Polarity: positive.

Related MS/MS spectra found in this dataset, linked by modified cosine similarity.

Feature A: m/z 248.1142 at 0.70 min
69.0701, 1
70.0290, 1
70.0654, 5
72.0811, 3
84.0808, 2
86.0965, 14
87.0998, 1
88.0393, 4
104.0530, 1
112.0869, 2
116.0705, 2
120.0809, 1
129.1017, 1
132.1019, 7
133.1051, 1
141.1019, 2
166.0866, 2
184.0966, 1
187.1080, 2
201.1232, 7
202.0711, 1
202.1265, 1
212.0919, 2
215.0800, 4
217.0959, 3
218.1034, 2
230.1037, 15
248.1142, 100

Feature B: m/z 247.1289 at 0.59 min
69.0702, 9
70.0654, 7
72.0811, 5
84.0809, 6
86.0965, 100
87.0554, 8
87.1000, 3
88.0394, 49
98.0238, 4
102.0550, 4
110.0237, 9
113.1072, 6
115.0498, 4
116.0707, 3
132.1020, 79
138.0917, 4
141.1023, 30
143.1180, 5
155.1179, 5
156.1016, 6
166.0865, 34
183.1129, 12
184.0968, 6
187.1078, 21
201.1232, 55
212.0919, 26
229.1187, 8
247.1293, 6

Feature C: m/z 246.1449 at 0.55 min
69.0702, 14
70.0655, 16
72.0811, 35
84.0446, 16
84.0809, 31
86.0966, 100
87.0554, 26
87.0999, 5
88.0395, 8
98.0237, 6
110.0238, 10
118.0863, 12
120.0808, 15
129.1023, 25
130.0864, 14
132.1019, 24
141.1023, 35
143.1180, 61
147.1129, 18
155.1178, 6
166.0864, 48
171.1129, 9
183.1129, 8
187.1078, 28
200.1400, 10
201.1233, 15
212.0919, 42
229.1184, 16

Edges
B = C +O -HN (0.9840)
A = B +O -HN (0.9853)

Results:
B: Fragments: 201.1232 C9H17N2O3+, 132.1020 C6H14NO2+, 86.0965 C5H12N+. Neutral formula C10H18N2O5 ([M+H]+); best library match aspartylleucine, SMILES CC(C)CC(NC(=O)C(N)CC(=O)O)C(=O)O. A positional isomer or stereoisomer could give the same spectrum.
C: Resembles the [M+H]+ spectrum of aspartylleucine (CC(C)CC(NC(=O)C(N)CC(=O)O)C(=O)O, m/z 247.1288); the precursor differs by +HN -O. Ion C10H20N3O4+, neutral C10H19N3O4. The scaffold is a hypothesis.
A: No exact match. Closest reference: aspartylleucine, CC(C)CC(NC(=O)C(N)CC(=O)O)C(=O)O ([M+H]+ 247.1288), shifted by +0.9840 (+O -HN). Ion C10H18NO6+, neutral C10H17NO6. The scaffold is a hypothesis.
